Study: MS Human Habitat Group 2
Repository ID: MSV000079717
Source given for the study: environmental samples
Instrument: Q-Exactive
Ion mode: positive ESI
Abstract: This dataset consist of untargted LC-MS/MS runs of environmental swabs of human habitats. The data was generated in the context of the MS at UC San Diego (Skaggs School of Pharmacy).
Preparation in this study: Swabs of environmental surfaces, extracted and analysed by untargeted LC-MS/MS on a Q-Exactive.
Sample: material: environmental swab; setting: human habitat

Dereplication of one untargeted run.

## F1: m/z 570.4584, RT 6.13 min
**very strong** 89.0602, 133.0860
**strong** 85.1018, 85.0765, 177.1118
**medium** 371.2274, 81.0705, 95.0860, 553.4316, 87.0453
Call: Peaks explained: 371.2274 C16H35O9+, 177.1118 C8H17O4+, 95.0860 C7H11+, 89.0602 C4H9O2+, 85.1018 C6H13+, 81.0705 C6H9+. Ion C29H64NO9+, likely [M+NH4]+ of C29H60O9; structure open. Confidence 0.93.
Chance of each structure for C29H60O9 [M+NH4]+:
0.30 CCCCCCCCCCCCCOCCOCCOCCOCCOCCOCCOCCOCCO
0.07 CC(C)CCCCCCCCCCOCCOCCOCCOCCOCCOCCOCCOCCO
0.63 not listed

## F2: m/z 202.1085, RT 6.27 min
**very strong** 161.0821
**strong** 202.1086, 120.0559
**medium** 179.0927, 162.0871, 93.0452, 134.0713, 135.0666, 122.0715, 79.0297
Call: Assigned ions: 161.0821 C8H9N4+, 134.0713 C7H8N3+, 120.0559 C6H6N3+, 93.0452 C5H5N2+. The ion is C10H12N5+. Confidence 0.99.

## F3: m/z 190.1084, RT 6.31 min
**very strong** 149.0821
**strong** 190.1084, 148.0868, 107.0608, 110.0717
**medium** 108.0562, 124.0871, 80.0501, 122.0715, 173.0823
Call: The ion is C9H12N5+. Confidence 0.97.

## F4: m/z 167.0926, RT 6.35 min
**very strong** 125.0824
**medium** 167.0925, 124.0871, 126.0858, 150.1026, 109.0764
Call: Fragments: 125.0824 C5H9N4+, 124.0871 C6H10N3+, 109.0764 C6H9N2+. The ion is C7H11N4O+. Class: Organonitrogen compounds. Confidence 0.98.

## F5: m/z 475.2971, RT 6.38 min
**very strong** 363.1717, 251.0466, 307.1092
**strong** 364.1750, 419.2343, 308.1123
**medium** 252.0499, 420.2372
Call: Peaks explained: 363.1717 C20H28O4P+, 307.1092 C16H20O4P+, 251.0466 C12H12O4P+. Ion C28H44O4P+, likely [M+H]+ of C28H43O4P; structure open. Class: Organic phosphoric acids and derivatives. Confidence 0.90.
Chance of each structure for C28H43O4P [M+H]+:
0.30 bis(2,4-ditert-butylphenyl) hydrogen phosphate, CC(C)(C)c1ccc(OP(=O)(O)Oc2ccc(C(C)(C)C)cc2C(C)(C)C)c(C(C)(C)C)c1
0.07 bis(2,6-ditert-butylphenyl) hydrogen phosphate, CC(C)(C)c1cccc(C(C)(C)C)c1OP(=O)(O)Oc1c(C(C)(C)C)cccc1C(C)(C)C
0.04 CC(C)(C)CC(C)(C)c1ccc(OP(=O)(O)Oc2ccc(C(C)(C)CC(C)(C)C)cc2)cc1
0.03 bis(3,5-ditert-butylphenyl) hydrogen phosphate, CC(C)(C)c1cc(OP(=O)(O)Oc2cc(C(C)(C)C)cc(C(C)(C)C)c2)cc(C(C)(C)C)c1
0.56 not listed

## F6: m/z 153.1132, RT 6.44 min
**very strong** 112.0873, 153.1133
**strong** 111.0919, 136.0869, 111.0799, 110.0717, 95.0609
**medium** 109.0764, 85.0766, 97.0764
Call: Peaks explained: 112.0873 C5H10N3+, 111.0919 C6H11N2+. The ion is C7H13N4+. Confidence 1.00.

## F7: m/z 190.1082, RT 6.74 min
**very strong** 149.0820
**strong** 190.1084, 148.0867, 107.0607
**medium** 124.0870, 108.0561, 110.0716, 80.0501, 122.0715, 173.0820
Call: Fragments: 149.0820 C7H9N4+, 148.0867 C8H10N3+, 107.0607 C6H7N2+. The ion is C9H12N5+. Confidence 0.97.

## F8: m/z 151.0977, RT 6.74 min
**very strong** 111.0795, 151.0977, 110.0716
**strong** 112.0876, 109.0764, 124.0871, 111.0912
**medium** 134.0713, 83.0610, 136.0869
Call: Assigned ions: 124.0871 C6H10N3+, 112.0876 C5H10N3+, 110.0716 C5H8N3+, 109.0764 C6H9N2+. The ion is C7H11N4+. Confidence 0.99.

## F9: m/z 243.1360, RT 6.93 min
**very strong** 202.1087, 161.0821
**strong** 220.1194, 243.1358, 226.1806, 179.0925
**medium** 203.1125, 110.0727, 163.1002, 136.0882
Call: The ion is C12H15N6+. Another ion of the same compound would help confirm this. Confidence 0.94.

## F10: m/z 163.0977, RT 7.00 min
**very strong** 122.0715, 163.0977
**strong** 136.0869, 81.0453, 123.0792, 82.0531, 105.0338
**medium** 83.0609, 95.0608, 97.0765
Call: Main product ions: 136.0869 C7H10N3+, 122.0715 C6H8N3+, 97.0765 C5H9N2+, 95.0608 C5H7N2+, 83.0609 C4H7N2+, 81.0453 C4H5N2+. The ion is C8H11N4+. Confidence 1.00.

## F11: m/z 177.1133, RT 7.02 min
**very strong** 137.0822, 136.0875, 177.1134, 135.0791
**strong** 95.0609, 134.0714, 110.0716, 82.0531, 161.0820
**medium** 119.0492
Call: Main product ions: 137.0822 C6H9N4+, 136.0875 C7H10N3+, 95.0609 C5H7N2+. The ion is C9H13N4+. Confidence 0.99.

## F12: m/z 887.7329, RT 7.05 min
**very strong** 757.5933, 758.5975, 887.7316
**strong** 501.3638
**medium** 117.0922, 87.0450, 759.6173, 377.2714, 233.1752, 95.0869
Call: Not annotated.

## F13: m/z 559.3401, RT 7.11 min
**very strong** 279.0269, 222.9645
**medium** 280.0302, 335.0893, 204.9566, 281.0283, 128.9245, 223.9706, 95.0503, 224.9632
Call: Unknown.

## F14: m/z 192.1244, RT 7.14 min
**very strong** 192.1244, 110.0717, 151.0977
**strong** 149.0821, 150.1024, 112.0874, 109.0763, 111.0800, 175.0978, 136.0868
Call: Main product ions: 151.0977 C7H11N4+, 150.1024 C8H12N3+, 149.0821 C7H9N4+, 112.0874 C5H10N3+, 110.0717 C5H8N3+, 109.0763 C6H9N2+. The ion is C9H14N5+. Confidence 0.96.

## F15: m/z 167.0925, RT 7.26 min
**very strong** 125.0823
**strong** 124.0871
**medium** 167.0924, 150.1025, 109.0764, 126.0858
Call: Peaks explained: 125.0823 C5H9N4+, 124.0871 C6H10N3+. Ion C7H11N4O+, likely [M+H]+ of C7H10N4O; structure open. Class: Organonitrogen compounds. Confidence 0.95.
Chance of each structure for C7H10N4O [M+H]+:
0.06 CC(=O)Nc1nc(C)nc(C)n1 (in silico)
0.05 CC(=O)Nc1nnc(C)c(C)n1 (in silico)
0.04 N-[6-(methylamino)pyrimidin-4-yl]acetamide, CNc1cc(NC(C)=O)ncn1
0.85 not listed

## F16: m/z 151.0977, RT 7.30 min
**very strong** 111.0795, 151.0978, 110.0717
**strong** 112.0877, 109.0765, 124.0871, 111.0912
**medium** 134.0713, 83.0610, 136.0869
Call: Main product ions: 124.0871 C6H10N3+, 112.0877 C5H10N3+, 110.0717 C5H8N3+, 109.0765 C6H9N2+. The ion is C7H11N4+. Confidence 0.99.

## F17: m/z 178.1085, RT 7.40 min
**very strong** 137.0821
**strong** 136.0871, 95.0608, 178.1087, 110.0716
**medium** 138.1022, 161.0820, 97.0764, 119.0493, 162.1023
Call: Assigned ions: 137.0821 C6H9N4+, 136.0871 C7H10N3+, 95.0608 C5H7N2+. The ion is C8H12N5+. Confidence 1.00.

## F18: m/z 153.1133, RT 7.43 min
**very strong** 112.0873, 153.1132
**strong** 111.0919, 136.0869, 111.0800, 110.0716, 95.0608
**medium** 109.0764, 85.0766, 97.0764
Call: Assigned ions: 136.0869 C7H10N3+, 112.0873 C5H10N3+, 111.0919 C6H11N2+. The ion is C7H13N4+. Confidence 1.00.

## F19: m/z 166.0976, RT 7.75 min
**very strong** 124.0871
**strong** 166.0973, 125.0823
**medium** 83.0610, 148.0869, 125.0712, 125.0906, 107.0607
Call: Fragments: 148.0869 C8H10N3+, 125.0712 C6H9N2O+, 124.0871 C6H10N3+, 107.0607 C6H7N2+, 83.0610 C4H7N2+. The ion is C8H12N3O+. Confidence 0.99.

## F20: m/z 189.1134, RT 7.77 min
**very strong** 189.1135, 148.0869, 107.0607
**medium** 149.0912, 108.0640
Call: Fragment formulas: 148.0869 C8H10N3+, 107.0607 C6H7N2+. The ion is C10H13N4+. Confidence 0.99.

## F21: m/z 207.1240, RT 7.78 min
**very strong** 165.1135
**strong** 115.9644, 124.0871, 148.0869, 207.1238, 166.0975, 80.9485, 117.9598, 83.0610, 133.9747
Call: Assigned ions: 166.0975 C8H12N3O+, 165.1135 C8H13N4+, 148.0869 C8H10N3+, 124.0871 C6H10N3+. The ion is C10H15N4O+. Confidence 0.95.

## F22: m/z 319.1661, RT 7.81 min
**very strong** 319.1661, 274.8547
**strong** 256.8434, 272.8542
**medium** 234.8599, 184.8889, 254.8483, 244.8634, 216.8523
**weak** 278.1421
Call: No confident match or formula.

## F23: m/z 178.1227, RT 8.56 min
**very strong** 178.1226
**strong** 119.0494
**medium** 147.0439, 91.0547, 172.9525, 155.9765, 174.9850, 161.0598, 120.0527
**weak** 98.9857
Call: Assigned ions: 119.0494 C8H7O+, 91.0547 C7H7+. The ion is C11H16NO+. Confidence 1.00.

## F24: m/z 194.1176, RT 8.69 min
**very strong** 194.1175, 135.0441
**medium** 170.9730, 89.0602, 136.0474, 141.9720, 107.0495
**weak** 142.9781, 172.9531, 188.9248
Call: Assigned ions: 135.0441 C8H7O2+, 107.0495 C7H7O+. The ion is C11H16NO2+. Confidence 0.99.
